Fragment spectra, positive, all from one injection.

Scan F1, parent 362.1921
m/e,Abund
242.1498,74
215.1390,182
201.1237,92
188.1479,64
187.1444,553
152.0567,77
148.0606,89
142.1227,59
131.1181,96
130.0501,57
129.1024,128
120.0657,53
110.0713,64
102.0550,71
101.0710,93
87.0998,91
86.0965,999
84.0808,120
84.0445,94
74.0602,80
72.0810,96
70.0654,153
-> C15H28N3O7+; most likely C15H27N3O7 as [M+H]+. No structure assigned. Class: Polypeptides. (p = 0.98). RT = 0.5 min.
Peaks:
  242.1498 C11H20N3O3+ (loss of C4H8O4)
  215.1390 C10H19N2O3+ (loss of C5H9NO4)
  201.1237 C9H17N2O3+ (loss of C6H11NO4)
  187.1444 C9H19N2O2+ (loss of C6H9NO5)
  148.0606 C5H10NO4+
  142.1227 C8H16NO+
  131.1181 C6H15N2O+
  130.0501 C5H8NO3+
  129.1024 C6H13N2O+
  120.0657 C4H10NO3+
  110.0713 C5H8N3+
  102.0550 C4H8NO2+
  101.0710 C4H9N2O+
  86.0965 C5H12N+
  84.0808 C5H10N+
  84.0445 C4H6NO+
  74.0602 C3H8NO+
  72.0810 C4H10N+
  70.0654 C4H8N+
Structure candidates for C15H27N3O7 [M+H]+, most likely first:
  Leu-Thr-Glu, CC(C)CC(N)C(=O)NC(C(=O)NC(CCC(=O)O)C(=O)O)C(C)O 12%
  Ile-Thr-Glu, CCC(C)C(N)C(=O)NC(C(=O)NC(CCC(=O)O)C(=O)O)C(C)O 9%
  something else 79%

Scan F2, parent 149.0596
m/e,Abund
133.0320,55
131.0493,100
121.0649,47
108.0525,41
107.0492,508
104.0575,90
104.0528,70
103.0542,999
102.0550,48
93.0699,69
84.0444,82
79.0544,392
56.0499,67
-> C9H9O2+; most likely C9H8O2 as [M+H]+. No structure assigned. (p = 0.99). RT = 0.5 min.
Peaks:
  131.0493 C9H7O+ (loss of H2O)
  121.0649 C8H9O+ (loss of CO)
  107.0492 C7H7O+ (loss of C2H2O)
  103.0542 C8H7+ (loss of CH2O2)
  93.0699 C7H9+ (loss of C2O2)
  79.0544 C6H7+ (loss of C3H2O2)

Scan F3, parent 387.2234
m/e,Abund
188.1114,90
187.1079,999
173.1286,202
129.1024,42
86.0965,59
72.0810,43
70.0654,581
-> C17H31N4O6+; most likely C17H30N4O6 as [M+H]+. No structure assigned. (p = 0.99). RT = 0.5 min.
Peaks:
  187.1079 C8H15N2O3+
  173.1286 C8H17N2O2+
  129.1024 C6H13N2O+
  86.0965 C5H12N+
  72.0810 C4H10N+
  70.0654 C4H8N+
Structure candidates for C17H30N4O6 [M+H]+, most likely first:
  CC(NC(=O)C1CCCN1C(=O)C(NC(=O)C(N)C(C)O)C(C)C)C(=O)O (in silico) 21%
  something else 79%

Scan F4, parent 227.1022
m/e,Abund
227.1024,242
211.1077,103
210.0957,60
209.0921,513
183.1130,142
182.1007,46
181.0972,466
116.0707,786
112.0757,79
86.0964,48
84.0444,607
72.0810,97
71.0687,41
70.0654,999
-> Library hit: PyroGlu-Pro; C10H14N2O4; [M+H]+; O=C1CCC(C(=O)N2CCCC2C(=O)O)N1. Regioisomers cannot be ruled out by MS2. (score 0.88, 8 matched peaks). RT = 0.5 min.
Peaks:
  227.1024 C10H15N2O4+ precursor
  209.0921 C10H13N2O3+ (loss of H2O)
  181.0972 C9H13N2O2+ (loss of CH2O2)
  116.0707 C5H10NO2+ (loss of C5H5NO2)
  86.0964 C5H12N+ (loss of C5H3NO4)
  84.0444 C4H6NO+ (piece *C1CCC(=O)N1)
  72.0810 C4H10N+ (loss of C6H5NO4)
  70.0654 C4H8N+ pyrrolinium (proline/pyrrolidine immonium)

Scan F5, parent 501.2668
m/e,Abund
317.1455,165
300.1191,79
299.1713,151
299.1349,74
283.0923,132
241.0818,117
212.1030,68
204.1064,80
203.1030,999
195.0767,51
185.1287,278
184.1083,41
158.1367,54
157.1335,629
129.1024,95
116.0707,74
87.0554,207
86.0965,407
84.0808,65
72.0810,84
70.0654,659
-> C21H37N6O8+; most likely C21H36N6O8 as [M+H]+. No structure assigned. Class: Polypeptides. (p = 0.99). RT = 0.6 min.
Peaks:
  317.1455 C12H21N4O6+ (loss of C9H16N2O2)
  300.1191 C12H18N3O6+
  299.1713 C13H23N4O4+
  299.1349 C12H19N4O5+
  283.0923 C12H15N2O6+
  241.0818 C10H13N2O5+
  212.1030 C9H14N3O3+
  203.1030 C8H15N2O4+
  195.0767 C9H11N2O3+
  185.1287 C9H17N2O2+
  184.1083 C8H14N3O2+
  157.1335 C8H17N2O+
  129.1024 C6H13N2O+
  116.0707 C5H10NO2+
  87.0554 C3H7N2O+
  86.0965 C5H12N+
  84.0808 C5H10N+
  72.0810 C4H10N+
  70.0654 C4H8N+
Structure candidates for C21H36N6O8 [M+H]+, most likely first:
  CC(C)CC(NC(=O)C(C)N)C(=O)NC(CC(N)=O)C(=O)N1CCCC1C(=O)NC(CO)C(=O)O (in silico) 16%
  CC(C)CC(NC(=O)C(C)N)C(=O)NC(CC(N)=O)C(=O)NC(CO)C(=O)N1CCCC1C(=O)O 3%
  something else 81%

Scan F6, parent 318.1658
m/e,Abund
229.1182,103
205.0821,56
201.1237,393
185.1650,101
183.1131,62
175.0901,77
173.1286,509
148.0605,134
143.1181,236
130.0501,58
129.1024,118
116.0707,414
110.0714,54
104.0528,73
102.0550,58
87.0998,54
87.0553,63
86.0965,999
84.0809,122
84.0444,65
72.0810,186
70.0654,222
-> C13H24N3O6+; most likely C13H23N3O6 as [M+H]+. No structure assigned. (p = 0.96). RT = 0.6 min.
Peaks:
  229.1182 C10H17N2O4+ (loss of C3H7NO2)
  205.0821 C7H13N2O5+ (loss of C6H11NO)
  201.1237 C9H17N2O3+ (loss of C4H7NO3)
  185.1650 C10H21N2O+ (loss of C3H3NO5)
  183.1131 C9H15N2O2+ (loss of C4H9NO4)
  173.1286 C8H17N2O2+ (loss of C5H7NO4)
  148.0605 C5H10NO4+ (loss of C8H14N2O2)
  143.1181 C7H15N2O+ (loss of C6H9NO5)
  130.0501 C5H8NO3+ (loss of C8H16N2O3)
  129.1024 C6H13N2O+ (loss of C7H11NO5)
  116.0707 C5H10NO2+
  110.0714 C5H8N3+
  102.0550 C4H8NO2+
  87.0553 C3H7N2O+
  86.0965 C5H12N+
  84.0809 C5H10N+
  84.0444 C4H6NO+
  72.0810 C4H10N+
  70.0654 C4H8N+

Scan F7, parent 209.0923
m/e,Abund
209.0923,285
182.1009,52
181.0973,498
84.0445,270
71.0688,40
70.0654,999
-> Composition C10H13N2O3+; not identified further. Class: Carboxylic acids and derivatives. (p = 1.00). RT = 0.6 min.
Peaks:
  209.0923 C10H13N2O3+ precursor
  181.0973 C9H13N2O2+ (loss of CO)
  84.0445 C4H6NO+ (loss of C6H7NO2)
  70.0654 C4H8N+ (loss of C6H5NO3)
Structure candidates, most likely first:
  1,7-diazatricyclo[7.3.0.03,7]dodecane-2,6,8-trione, O=C1C2CCC(=O)N2C(=O)C2CCCN12 as [M+H]+ 21%
  Cyclo(Pro-Glu), O=C(O)CCC1NC(=O)C2CCCN2C1=O as [M+H-H2O]+ 10%
  PyroGlu-Pro, O=C1CCC(C(=O)N2CCCC2C(=O)O)N1 as [M+H-H2O]+ 6%
  something else 63%

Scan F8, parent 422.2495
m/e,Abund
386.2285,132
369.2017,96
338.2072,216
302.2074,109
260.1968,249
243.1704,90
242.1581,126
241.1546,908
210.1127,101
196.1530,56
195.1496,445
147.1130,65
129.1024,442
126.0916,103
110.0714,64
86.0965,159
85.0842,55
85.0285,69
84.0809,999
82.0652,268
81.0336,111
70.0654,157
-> C18H36N3O8+; most likely C18H35N3O8 as [M+H]+. No structure assigned. Class: Carboxylic acids and derivatives. (p = 0.81). RT = 0.5 min.
Peaks:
  386.2285 C18H32N3O6+ (loss of 2 H2O)
  369.2017 C18H29N2O6+ (loss of 2 H2O + NH3)
  338.2072 C17H28N3O4+ (loss of CH8O4)
  302.2074 C14H28N3O4+ (loss of C4H8O4)
  260.1968 C12H26N3O3+ (loss of C6H10O5)
  243.1704 C12H23N2O3+ (loss of C6H13NO5)
  241.1546 C12H21N2O3+ (loss of C6H15NO5)
  210.1127 C11H16NO3+
  195.1496 C11H19N2O+
  147.1130 C6H15N2O2+
  129.1024 C6H13N2O+
  126.0916 C7H12NO+
  110.0714 C5H8N3+
  86.0965 C5H12N+
  85.0285 C4H5O2+
  84.0809 C5H10N+
  82.0652 C5H8N+
  81.0336 C5H5O+
  70.0654 C4H8N+

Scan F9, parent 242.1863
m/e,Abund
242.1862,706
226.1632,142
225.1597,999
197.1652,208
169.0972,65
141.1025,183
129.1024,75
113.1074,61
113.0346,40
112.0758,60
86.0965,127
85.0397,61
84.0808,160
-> C12H24N3O2+; most likely C12H23N3O2 as [M+H]+. No structure assigned. (p = 0.74). RT = 0.6 min.
Peaks:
  242.1862 C12H24N3O2+ precursor
  225.1597 C12H21N2O2+ (loss of NH3)
  197.1652 C11H21N2O+ (loss of CH3NO)
  169.0972 C8H13N2O2+ (loss of C4H11N)
  141.1025 C7H13N2O+ (loss of C5H11NO)
  129.1024 C6H13N2O+ (loss of C6H11NO)
  113.1074 C6H13N2+ (loss of C6H11NO2)
  113.0346 C4H5N2O2+ (loss of C8H19N)
  112.0758 C6H10NO+ (loss of C6H14N2O)
  86.0965 C5H12N+ (loss of C7H12N2O2)
  85.0397 C3H5N2O+ (loss of C9H19NO)
  84.0808 C5H10N+ (loss of C7H14N2O2)
Structure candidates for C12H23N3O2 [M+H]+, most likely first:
  3-(4-aminobutyl)-6-(2-methylpropyl)piperazine-2,5-dione, CC(C)CC1NC(=O)C(CCCCN)NC1=O 40%
  3-(4-aminobutyl)-6-[(2S)-butan-2-yl]piperazine-2,5-dione, CCC(C)C1NC(=O)C(CCCCN)NC1=O (in silico) 10%
  something else 50%

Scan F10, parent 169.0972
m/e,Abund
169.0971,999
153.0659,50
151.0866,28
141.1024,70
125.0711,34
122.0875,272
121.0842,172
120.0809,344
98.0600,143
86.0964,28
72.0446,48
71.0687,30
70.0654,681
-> C8H13N2O2+; most likely C8H12N2O2 as [M+H]+. No structure assigned. (p = 0.98). RT = 0.5 min.
Peaks:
  169.0971 C8H13N2O2+ precursor
  153.0659 C7H9N2O2+ (loss of CH4)
  151.0866 C8H11N2O+ (loss of H2O)
  141.1024 C7H13N2O+ (loss of CO)
  125.0711 C6H9N2O+ (loss of C2H4O)
  98.0600 C5H8NO+ (loss of C3H5NO)
  86.0964 C5H12N+ (loss of C3HNO2)
  72.0446 C3H6NO+ (loss of C5H7NO)
  70.0654 C4H8N+ (loss of C4H5NO2)
Structure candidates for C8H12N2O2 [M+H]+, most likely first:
  Cyclo(-Ala-Pro), CC1N=C(O)C2CCCN2C1=O 48%
  something else 52%

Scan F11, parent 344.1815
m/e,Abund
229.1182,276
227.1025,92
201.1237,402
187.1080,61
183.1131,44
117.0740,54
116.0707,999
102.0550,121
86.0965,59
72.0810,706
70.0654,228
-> C15H26N3O6+; most likely C15H25N3O6 as [M+H]+. No structure assigned. (p = 1.00). RT = 0.5 min.
Peaks:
  229.1182 C10H17N2O4+ (loss of C5H9NO2)
  227.1025 C10H15N2O4+ (loss of C5H11NO2)
  201.1237 C9H17N2O3+ (loss of C6H9NO3)
  187.1080 C8H15N2O3+ (loss of C7H11NO3)
  183.1131 C9H15N2O2+ (loss of C6H11NO4)
  116.0707 C5H10NO2+
  102.0550 C4H8NO2+
  86.0965 C5H12N+
  72.0810 C4H10N+
  70.0654 C4H8N+
Structure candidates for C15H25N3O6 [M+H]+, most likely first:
  Val-Glu-Pro, CC(C)C(N)C(=O)NC(CCC(=O)O)C(=O)N1CCCC1C(=O)O 38%
  Glu-Val-Pro, CC(C)C(NC(=O)C(N)CCC(=O)O)C(=O)N1CCCC1C(=O)O 11%
  something else 51%

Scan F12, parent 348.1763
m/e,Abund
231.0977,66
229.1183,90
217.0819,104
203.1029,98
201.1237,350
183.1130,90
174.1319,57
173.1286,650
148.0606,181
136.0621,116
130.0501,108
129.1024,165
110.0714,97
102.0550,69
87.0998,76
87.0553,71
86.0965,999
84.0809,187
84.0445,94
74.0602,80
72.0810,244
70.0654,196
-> C14H26N3O7+; most likely C14H25N3O7 as [M+H]+. No structure assigned. (p = 0.99). RT = 0.5 min.
Peaks:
  231.0977 C9H15N2O5+ (loss of C5H11NO2)
  229.1183 C10H17N2O4+ (loss of C4H9NO3)
  217.0819 C8H13N2O5+ (loss of C6H13NO2)
  203.1029 C8H15N2O4+ (loss of C6H11NO3)
  201.1237 C9H17N2O3+ (loss of C5H9NO4)
  183.1130 C9H15N2O2+ (loss of C5H11NO5)
  173.1286 C8H17N2O2+ (loss of C6H9NO5)
  148.0606 C5H10NO4+
  130.0501 C5H8NO3+
  129.1024 C6H13N2O+
  110.0714 C5H8N3+
  102.0550 C4H8NO2+
  87.0553 C3H7N2O+
  86.0965 C5H12N+
  84.0809 C5H10N+
  84.0445 C4H6NO+
  74.0602 C3H8NO+
  72.0810 C4H10N+
  70.0654 C4H8N+
Structure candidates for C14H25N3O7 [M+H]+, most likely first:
  Leu-Ser-Glu, CC(C)CC(N)C(=O)NC(CO)C(=O)NC(CCC(=O)O)C(=O)O 15%
  something else 85%

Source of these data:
MS platform: Q Exactive
Study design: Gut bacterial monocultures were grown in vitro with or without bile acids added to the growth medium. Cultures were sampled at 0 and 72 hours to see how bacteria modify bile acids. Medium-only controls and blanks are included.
This injection: run type: blank
Data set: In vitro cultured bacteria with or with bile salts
Tags: Bile acids, Mono-culture
